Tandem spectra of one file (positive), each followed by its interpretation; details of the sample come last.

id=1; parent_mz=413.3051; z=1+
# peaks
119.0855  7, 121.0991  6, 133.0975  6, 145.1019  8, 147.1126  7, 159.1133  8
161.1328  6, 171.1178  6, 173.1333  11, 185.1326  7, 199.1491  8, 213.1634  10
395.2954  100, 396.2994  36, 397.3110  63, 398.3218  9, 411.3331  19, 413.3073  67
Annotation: Likely formula C27H44O5 ([M+H-2H2O]+, ion C27H41O3+). tR 321 s.
Fragment ions: 119.0855 C9H11+ | 145.1019 C11H13+ | 161.1328 C12H17+ | 171.1178 C13H15+ | 173.1333 C13H17+ | 185.1326 C14H17+ | 199.1491 C15H19+ | 213.1634 C16H21+ | 395.2954 C27H39O2+ (H2O lost) | 413.3073 C27H41O3+ (precursor)
Candidates, with the chance of each: CC(=CCCC(C)C1CCC2C3C(O)CC4CC(O)CCC4(C)C3CC(O)C12C)C(=O)O as [M+H-2H2O]+ 30% | Calcipotriol, C=C1C(=CC=C2CCCC3(C)C2CCC3C(C)C=CC(O)C2CC2)CC(O)CC1O as [M+H]+ 4% | none of these 66%

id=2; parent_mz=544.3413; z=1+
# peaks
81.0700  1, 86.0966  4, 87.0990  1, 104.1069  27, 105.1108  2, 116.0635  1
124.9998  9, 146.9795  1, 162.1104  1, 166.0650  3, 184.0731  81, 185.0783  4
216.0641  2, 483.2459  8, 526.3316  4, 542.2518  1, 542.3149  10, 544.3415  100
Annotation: LPC 20:4, C28H50NO7P, [M+H]+; lysophosphatidylcholine by its class-specific fragments. tR 347 s.
Fragment ions: 86.0966 C5H12N+ | 104.1069 C5H14NO+ | 124.9998 C2H6O4P+ | 184.0731 C5H15NO4P+ | 526.3316 C28H49NO6P+ (H2O lost) | 544.3415 C28H51NO7P+ (precursor)

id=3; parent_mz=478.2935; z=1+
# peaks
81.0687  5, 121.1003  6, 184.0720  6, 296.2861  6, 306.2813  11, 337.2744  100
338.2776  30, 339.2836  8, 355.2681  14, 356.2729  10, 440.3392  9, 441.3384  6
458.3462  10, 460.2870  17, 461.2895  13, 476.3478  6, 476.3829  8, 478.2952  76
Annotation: The ion is C23H45NO7P+. Class: Glycerophospholipids. tR 342 s.
Fragment ions: 81.0687 C6H9+ | 121.1003 C9H13+ | 184.0720 C5H15NO4P+ | 306.2813 C20H36NO+ (C3H9O6P lost) | 337.2744 C21H37O3+ (C2H8NO4P lost) | 460.2870 C23H43NO6P+ (H2O lost) | 478.2952 C23H45NO7P+ (precursor)

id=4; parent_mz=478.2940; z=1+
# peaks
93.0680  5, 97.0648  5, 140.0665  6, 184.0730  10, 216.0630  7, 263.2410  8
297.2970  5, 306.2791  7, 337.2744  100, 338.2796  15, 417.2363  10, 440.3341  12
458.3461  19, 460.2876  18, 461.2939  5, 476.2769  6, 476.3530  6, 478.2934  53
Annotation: The ion is C23H45NO7P+. Class: Glycerophospholipids. tR 341 s.
Fragment ions: 97.0648 C6H9O+ | 184.0730 C5H15NO4P+ | 216.0630 C5H15NO6P+ | 306.2791 C20H36NO+ (C3H9O6P lost) | 337.2744 C21H37O3+ (C2H8NO4P lost) | 417.2363 C21H38O6P+ (C2H7NO lost) | 478.2934 C23H45NO7P+ (precursor)

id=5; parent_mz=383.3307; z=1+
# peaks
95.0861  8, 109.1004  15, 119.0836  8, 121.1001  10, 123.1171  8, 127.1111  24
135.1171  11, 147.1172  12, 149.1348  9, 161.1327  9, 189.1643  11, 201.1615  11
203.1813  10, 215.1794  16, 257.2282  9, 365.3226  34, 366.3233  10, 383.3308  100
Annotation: The ion is C27H43O+. Class: Steroids and steroid derivatives. tR 317 s.
Fragment ions: 95.0861 C7H11+ | 109.1004 C8H13+ | 121.1001 C9H13+ | 123.1171 C9H15+ | 127.1111 C8H15O+ | 135.1171 C10H15+ | 147.1172 C11H15+ | 161.1327 C12H17+ | 189.1643 C14H21+ (C13H22O lost) | 203.1813 C15H23+ (C12H20O lost) | 215.1794 C16H23+ (C11H20O lost) | 257.2282 C19H29+ (C8H14O lost) | 365.3226 C27H41+ (H2O lost)

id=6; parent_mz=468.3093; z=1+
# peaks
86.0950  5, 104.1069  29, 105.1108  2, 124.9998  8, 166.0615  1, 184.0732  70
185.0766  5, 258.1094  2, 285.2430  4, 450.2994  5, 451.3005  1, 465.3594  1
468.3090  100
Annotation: Fragments are those of a lysophosphatidylcholine. Mass fits LPC 14:0, C22H46NO7P, as [M+H]+. tR 326 s.
Fragment ions: 86.0950 C5H12N+ | 104.1069 C5H14NO+ | 124.9998 C2H6O4P+ | 184.0732 C5H15NO4P+ | 285.2430 C17H33O3+ (C5H14NO4P lost) | 450.2994 C22H45NO6P+ (H2O lost) | 468.3090 C22H47NO7P+ (precursor)

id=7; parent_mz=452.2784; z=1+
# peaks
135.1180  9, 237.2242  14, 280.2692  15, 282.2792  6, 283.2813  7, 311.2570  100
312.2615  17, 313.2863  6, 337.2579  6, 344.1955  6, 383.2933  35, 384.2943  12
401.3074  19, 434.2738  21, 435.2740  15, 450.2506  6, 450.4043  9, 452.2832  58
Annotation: [M+H]+ of LPE 16:1, C21H42NO7P (rule-based lipid annotation). tR 330 s.
Fragment ions: 135.1180 C10H15+ | 282.2792 C18H36NO+ (C3H7O6P lost) | 311.2570 C19H35O3+ (C2H8NO4P lost)

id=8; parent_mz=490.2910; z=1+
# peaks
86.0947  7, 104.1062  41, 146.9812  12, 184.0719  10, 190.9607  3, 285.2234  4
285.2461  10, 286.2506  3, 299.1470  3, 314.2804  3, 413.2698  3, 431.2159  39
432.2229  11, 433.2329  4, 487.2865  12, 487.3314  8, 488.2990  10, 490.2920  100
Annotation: Level 3: C22H46NO7P | [M+Na]+ | LPC 14:0 or isomer. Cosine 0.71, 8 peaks. tR 327 s.
Fragment ions: 86.0947 C5H12N+ | 104.1062 C5H14NO+ | 146.9812 C2H5NaO4P+ | 431.2159 C19H37NaO7P+ (C3H9N lost) | 490.2920 C22H46NNaO7P+ (precursor)

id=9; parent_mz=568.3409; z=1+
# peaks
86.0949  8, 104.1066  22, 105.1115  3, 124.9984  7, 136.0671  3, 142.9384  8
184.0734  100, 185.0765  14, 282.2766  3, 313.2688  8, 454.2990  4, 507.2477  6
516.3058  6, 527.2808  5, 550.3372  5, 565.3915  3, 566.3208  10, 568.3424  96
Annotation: The ion is C30H51NO7P+. tR 347 s.
Fragment ions: 86.0949 C5H12N+ | 104.1066 C5H14NO+ | 124.9984 C2H6O4P+ | 184.0734 C5H15NO4P+ | 516.3058 C26H47NO7P+ (C4H4 lost) | 568.3424 C30H51NO7P+ (precursor)

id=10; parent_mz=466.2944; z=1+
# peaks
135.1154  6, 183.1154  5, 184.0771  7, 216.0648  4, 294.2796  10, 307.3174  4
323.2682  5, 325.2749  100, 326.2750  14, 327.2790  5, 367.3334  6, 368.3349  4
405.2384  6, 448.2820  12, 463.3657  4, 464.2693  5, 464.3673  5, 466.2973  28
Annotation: The ion is C22H45NO7P+. Class: Glycerophospholipids. tR 348 s.
Fragment ions: 135.1154 C10H15+ | 184.0771 C12H10NO+ | 294.2796 C19H36NO+ (C3H9O6P lost) | 323.2682 C17H40O3P+ (C5H5NO4 lost) | 325.2749 C20H37O3+ (C2H8NO4P lost) | 405.2384 C20H38O6P+ (C2H7NO lost) | 448.2820 C22H43NO6P+ (H2O lost) | 466.2973 C22H45NO7P+ (precursor)

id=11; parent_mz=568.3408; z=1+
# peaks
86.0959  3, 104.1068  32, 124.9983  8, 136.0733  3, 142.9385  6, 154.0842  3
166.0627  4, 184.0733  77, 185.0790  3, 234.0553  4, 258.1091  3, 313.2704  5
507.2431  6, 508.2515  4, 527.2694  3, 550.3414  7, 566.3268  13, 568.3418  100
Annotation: Lipid: LPC 22:6 (C30H50NO7P, [M+H]+). The chain is known only by its carbons and double bonds. tR 348 s.
Fragment ions: 86.0959 C5H12N+ | 104.1068 C5H14NO+ | 124.9983 C2H6O4P+ | 166.0627 C5H13NO3P+ | 184.0733 C5H15NO4P+ | 234.0553 C15H8NO2+ | 258.1091 C8H21NO6P+ | 313.2704 C19H37O3+ | 568.3418 C30H51NO7P+ (precursor)

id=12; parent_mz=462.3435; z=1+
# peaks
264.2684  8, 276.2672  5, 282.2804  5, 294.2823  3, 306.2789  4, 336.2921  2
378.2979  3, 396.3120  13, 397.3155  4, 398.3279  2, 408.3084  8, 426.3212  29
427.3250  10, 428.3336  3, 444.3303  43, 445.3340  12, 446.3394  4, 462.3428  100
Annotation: Likely formula C24H47NO7 ([M+H]+, ion C24H48NO7+). tR 316 s.
Fragment ions: 264.2684 C18H34N+ (C6H14O7 lost) | 282.2804 C18H36NO+ (C6H12O6 lost) | 294.2823 C19H36NO+ (C5H12O6 lost) | 336.2921 C21H38NO2+ (C3H10O5 lost) | 396.3120 C23H42NO4+ (CH6O3 lost) | 398.3279 C23H44NO4+ (CH2O2 + H2O lost) | 426.3212 C24H44NO5+ (2 H2O lost) | 444.3303 C24H46NO6+ (H2O lost) | 462.3428 C24H48NO7+ (precursor)
Candidates for C24H47NO7 [M+H]+, with the chance of each: CCCCCCCCCCCCCC=CC(O)C(CO)NC(C=O)C(O)C(O)C(O)CO (in silico) 7% | CCCCCCCC(CCCCCC=CC(O)C(N)CO)C1OC(CO)C(O)C(O)C1O 5% | CCCCCCCCCCCCCC=CC(O)(C(N)CO)C1OC(CO)C(O)C(O)C1O 4% | none of these 84%

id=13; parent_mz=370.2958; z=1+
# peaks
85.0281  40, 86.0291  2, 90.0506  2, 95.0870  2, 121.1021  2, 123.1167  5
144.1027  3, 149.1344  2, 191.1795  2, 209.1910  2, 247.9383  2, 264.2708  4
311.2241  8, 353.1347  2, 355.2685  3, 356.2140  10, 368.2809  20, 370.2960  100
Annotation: CAR 14:1, C21H39NO4, [M+H]+; acylcarnitine by its class-specific fragments. tR 316 s.
Fragment ions: 85.0281 C4H5O2+ | 95.0870 C7H11+ | 121.1021 C9H13+ | 123.1167 C9H15+ | 144.1027 C7H14NO2+ | 191.1795 C14H23+ (C7H17NO4 lost) | 209.1910 C14H25O+ (C7H15NO3 lost) | 264.2708 C18H34N+ (C3H6O4 lost) | 311.2241 C18H31O4+ (C3H9N lost) | 370.2960 C21H40NO4+ (precursor)

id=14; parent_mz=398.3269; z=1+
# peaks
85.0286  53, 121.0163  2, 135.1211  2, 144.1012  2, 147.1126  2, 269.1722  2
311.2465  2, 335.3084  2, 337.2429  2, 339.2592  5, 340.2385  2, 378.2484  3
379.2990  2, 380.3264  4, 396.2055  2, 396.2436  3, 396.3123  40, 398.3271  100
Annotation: The ion is C23H44NO4+. tR 346 s.
Fragment ions: 85.0286 C4H5O2+ | 398.3271 C23H44NO4+ (precursor)

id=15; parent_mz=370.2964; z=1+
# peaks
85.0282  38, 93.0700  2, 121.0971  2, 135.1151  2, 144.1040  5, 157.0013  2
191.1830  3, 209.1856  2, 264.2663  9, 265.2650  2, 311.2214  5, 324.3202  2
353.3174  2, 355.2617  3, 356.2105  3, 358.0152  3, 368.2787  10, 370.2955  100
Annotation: The ion is C21H40NO4+. tR 316 s.
Fragment ions: 85.0282 C4H5O2+ | 93.0700 C7H9+ | 264.2663 C18H34N+ (C3H6O4 lost) | 311.2214 C18H31O4+ (C3H9N lost) | 370.2955 C21H40NO4+ (precursor)

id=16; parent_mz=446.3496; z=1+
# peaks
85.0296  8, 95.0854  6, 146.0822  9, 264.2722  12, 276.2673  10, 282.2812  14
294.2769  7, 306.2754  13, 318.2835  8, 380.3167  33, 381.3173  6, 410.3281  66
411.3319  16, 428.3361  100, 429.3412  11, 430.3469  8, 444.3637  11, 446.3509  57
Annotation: The ion is C24H48NO6+. tR 329 s.
Fragment ions: 85.0296 C4H5O2+ | 95.0854 C7H11+ | 146.0822 C6H12NO3+ | 282.2812 C18H36NO+ (C6H12O5 lost) | 294.2769 C19H36NO+ (C5H12O5 lost) | 380.3167 C23H42NO3+ (CH6O3 lost) | 410.3281 C24H44NO4+ (2 H2O lost) | 428.3361 C24H46NO5+ (H2O lost) | 446.3509 C24H48NO6+ (precursor)

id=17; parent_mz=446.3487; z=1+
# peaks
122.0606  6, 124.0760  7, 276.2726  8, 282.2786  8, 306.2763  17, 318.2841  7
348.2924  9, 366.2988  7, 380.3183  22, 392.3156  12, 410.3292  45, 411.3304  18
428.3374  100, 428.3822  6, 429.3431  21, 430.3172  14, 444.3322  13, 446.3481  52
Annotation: Likely formula C24H47NO6 ([M+H]+, ion C24H48NO6+). tR 323 s.
Fragment ions: 122.0606 C7H8NO+ | 124.0760 C7H10NO+ | 282.2786 C18H36NO+ (C6H12O5 lost) | 348.2924 C22H38NO2+ (C2H10O4 lost) | 366.2988 C22H40NO3+ (C2H8O3 lost) | 380.3183 C23H42NO3+ (CH6O3 lost) | 392.3156 C24H42NO3+ (3 H2O lost) | 410.3292 C24H44NO4+ (2 H2O lost) | 428.3374 C24H46NO5+ (H2O lost) | 430.3172 C23H44NO6+ (CH4 lost) | 446.3481 C24H48NO6+ (precursor)

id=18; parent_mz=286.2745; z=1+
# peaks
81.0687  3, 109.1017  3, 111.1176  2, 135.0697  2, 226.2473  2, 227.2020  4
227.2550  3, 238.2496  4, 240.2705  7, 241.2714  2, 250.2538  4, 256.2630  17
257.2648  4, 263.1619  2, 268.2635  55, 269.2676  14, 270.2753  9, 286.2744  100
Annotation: Likely formula C17H35NO2 ([M+H]+, ion C17H36NO2+). tR 322 s.
Fragment ions: 81.0687 C6H9+ | 109.1017 C8H13+ (C9H23NO2 lost) | 111.1176 C8H15+ (C9H21NO2 lost) | 227.2020 C14H27O2+ (C3H9N lost) | 240.2705 C16H34N+ (CH2O2 lost) | 250.2538 C17H32N+ (2 H2O lost) | 256.2630 C16H34NO+ (CH2O lost) | 268.2635 C17H34NO+ (H2O lost) | 286.2744 C17H36NO2+ (precursor)
Candidates for C17H35NO2 [M+H]+, with the chance of each: 3-dehydro-15-methylhexadecasphinganine, CC(C)CCCCCCCCCCCC(=O)C(N)CO 15% | none of these 85%

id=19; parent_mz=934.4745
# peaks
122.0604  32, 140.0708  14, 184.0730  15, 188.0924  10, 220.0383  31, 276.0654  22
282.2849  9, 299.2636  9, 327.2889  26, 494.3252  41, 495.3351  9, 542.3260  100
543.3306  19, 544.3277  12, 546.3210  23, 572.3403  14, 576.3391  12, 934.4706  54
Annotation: Unassigned. tR 338 s.

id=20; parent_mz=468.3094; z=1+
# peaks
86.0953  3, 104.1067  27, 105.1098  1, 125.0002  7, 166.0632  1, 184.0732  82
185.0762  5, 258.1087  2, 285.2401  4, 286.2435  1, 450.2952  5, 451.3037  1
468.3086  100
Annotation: lysophosphatidylcholine; LPC 14:0; C22H46NO7P; [M+H]+. tR 325 s.
Fragment ions: 104.1067 C5H14NO+ | 125.0002 C2H6O4P+ | 184.0732 C5H15NO4P+ | 285.2401 C17H33O3+ (C5H14NO4P lost) | 450.2952 C22H45NO6P+ (H2O lost) | 468.3086 C22H47NO7P+ (precursor)

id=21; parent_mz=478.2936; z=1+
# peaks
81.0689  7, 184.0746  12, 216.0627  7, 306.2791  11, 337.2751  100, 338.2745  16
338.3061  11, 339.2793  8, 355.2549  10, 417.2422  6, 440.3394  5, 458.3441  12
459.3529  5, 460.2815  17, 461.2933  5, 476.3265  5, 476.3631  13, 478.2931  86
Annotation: The ion is C23H45NO7P+. Class: Glycerophospholipids. tR 343 s.
Fragment ions: 81.0689 C6H9+ | 216.0627 C5H15NO6P+ | 306.2791 C20H36NO+ (C3H9O6P lost) | 337.2751 C21H37O3+ (C2H8NO4P lost) | 338.3061 C21H40NO2+ (C2H5O5P lost) | 417.2422 C21H38O6P+ (C2H7NO lost) | 460.2815 C23H43NO6P+ (H2O lost) | 478.2931 C23H45NO7P+ (precursor)

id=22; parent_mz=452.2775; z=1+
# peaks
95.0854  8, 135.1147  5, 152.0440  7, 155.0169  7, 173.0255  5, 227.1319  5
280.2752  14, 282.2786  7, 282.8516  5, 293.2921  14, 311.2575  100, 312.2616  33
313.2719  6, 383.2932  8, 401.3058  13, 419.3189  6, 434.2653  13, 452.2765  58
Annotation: Level 3: LPE 16:1 | C21H42NO7P | [M+H]+. tR 331 s.
Fragment ions: 95.0854 C7H11+ | 282.2786 C18H36NO+ (C3H7O6P lost) | 311.2575 C19H35O3+ (C2H8NO4P lost) | 313.2719 C19H37O3+ (C2H6NO4P lost) | 434.2653 C21H41NO6P+ (H2O lost) | 452.2765 C21H43NO7P+ (precursor)

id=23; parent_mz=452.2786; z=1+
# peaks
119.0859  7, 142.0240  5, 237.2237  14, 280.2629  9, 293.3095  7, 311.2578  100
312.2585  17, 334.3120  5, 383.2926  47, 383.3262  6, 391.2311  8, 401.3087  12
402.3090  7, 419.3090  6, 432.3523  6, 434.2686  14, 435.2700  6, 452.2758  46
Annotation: Fragments are those of a lysophosphatidylethanolamine. Mass fits LPE 16:1, C21H42NO7P, as [M+H]+. tR 331 s.
Fragment ions: 119.0859 C9H11+ | 237.2237 C16H29O+ | 280.2629 C18H34NO+ (C3H9O6P lost) | 311.2578 C19H35O3+ (C2H8NO4P lost) | 434.2686 C21H41NO6P+ (H2O lost) | 452.2758 C21H43NO7P+ (precursor)

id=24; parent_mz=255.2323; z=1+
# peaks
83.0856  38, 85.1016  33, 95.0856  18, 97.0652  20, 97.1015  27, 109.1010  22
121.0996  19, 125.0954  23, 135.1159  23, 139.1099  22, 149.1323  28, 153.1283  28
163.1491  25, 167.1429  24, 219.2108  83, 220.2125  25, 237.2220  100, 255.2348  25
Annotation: The ion is C16H31O2+. tR 340 s.
Fragment ions: 83.0856 C6H11+ (C10H20O2 lost) | 85.1016 C6H13+ (C10H18O2 lost) | 95.0856 C7H11+ (C9H20O2 lost) | 97.0652 C6H9O+ (C10H22O lost) | 97.1015 C7H13+ (C9H18O2 lost) | 109.1010 C8H13+ (C8H18O2 lost) | 121.0996 C9H13+ (C7H18O2 lost) | 125.0954 C8H13O+ (C8H18O lost) | 135.1159 C10H15+ (C6H16O2 lost) | 153.1283 C10H17O+ (C6H14O lost) | 167.1429 C11H19O+ (C5H12O lost) | 219.2108 C16H27+ (2 H2O lost) | 237.2220 C16H29O+ (H2O lost) | 255.2348 C16H31O2+ (precursor)

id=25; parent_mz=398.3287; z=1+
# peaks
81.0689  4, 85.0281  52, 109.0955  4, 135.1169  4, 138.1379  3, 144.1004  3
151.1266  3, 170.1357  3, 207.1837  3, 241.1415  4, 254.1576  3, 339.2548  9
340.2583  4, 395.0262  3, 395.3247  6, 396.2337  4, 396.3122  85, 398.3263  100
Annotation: Lipid: CAR 16:1 (C23H43NO4, [M+H]+). tR 344 s.
Fragment ions: 81.0689 C6H9+ | 85.0281 C4H5O2+ | 135.1169 C10H15+ | 241.1415 C13H21O4+ (C10H23N lost) | 339.2548 C20H35O4+ (C3H9N lost) | 398.3263 C23H44NO4+ (precursor)

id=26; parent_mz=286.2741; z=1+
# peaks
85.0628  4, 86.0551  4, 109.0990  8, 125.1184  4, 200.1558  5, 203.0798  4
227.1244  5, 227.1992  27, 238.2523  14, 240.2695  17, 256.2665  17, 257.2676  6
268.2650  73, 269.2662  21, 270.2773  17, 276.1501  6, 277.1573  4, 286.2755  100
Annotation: The ion is C17H36NO2+. tR 321 s.
Fragment ions: 227.1992 C14H27O2+ (C3H9N lost) | 238.2523 C16H32N+ (CH4O2 lost) | 240.2695 C16H34N+ (CH2O2 lost) | 268.2650 C17H34NO+ (H2O lost) | 286.2755 C17H36NO2+ (precursor)

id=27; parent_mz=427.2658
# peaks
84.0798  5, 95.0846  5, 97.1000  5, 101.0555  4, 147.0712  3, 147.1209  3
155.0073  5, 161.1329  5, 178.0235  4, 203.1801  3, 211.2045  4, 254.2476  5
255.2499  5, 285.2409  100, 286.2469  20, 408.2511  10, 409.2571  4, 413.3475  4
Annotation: Not annotated. tR 320 s.

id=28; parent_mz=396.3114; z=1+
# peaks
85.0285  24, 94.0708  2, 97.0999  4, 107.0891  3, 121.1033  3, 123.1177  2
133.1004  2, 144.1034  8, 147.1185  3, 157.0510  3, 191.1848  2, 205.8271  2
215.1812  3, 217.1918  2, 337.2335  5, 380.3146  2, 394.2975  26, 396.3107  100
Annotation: Fragments are those of a acylcarnitine. Mass fits CAR 16:2, C23H41NO4, as [M+H]+. tR 326 s.
Fragment ions: 85.0285 C4H5O2+ | 97.0999 C7H13+ | 123.1177 C9H15+ | 133.1004 C10H13+ | 144.1034 C7H14NO2+ | 147.1185 C11H15+ | 157.0510 C7H9O4+ | 215.1812 C16H23+ (C7H19NO4 lost) | 396.3107 C23H42NO4+ (precursor)

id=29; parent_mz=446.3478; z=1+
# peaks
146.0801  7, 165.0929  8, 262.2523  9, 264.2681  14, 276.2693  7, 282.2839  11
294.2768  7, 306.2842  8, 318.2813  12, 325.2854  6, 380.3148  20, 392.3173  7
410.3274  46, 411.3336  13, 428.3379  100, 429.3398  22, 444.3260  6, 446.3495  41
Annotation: The ion is C24H48NO6+. tR 328 s.
Fragment ions: 146.0801 C6H12NO3+ | 264.2681 C18H34N+ (C6H14O6 lost) | 294.2768 C19H36NO+ (C5H12O5 lost) | 318.2813 C21H36NO+ (C3H12O5 lost) | 380.3148 C23H42NO3+ (CH6O3 lost) | 392.3173 C24H42NO3+ (3 H2O lost) | 410.3274 C24H44NO4+ (2 H2O lost) | 428.3379 C24H46NO5+ (H2O lost) | 446.3495 C24H48NO6+ (precursor)

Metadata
Species: Homo sapiens
MS platform: impact
Study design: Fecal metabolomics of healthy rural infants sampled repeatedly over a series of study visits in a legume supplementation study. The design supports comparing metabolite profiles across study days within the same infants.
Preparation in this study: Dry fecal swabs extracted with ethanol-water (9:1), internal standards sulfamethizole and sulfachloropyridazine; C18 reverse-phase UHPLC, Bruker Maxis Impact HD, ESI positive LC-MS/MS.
Extract: ethanol-water (9:1)
Clinical group: healthy
Method: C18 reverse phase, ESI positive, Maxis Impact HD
Material: feces
Time: day 2
Study: Malawi Legume Study
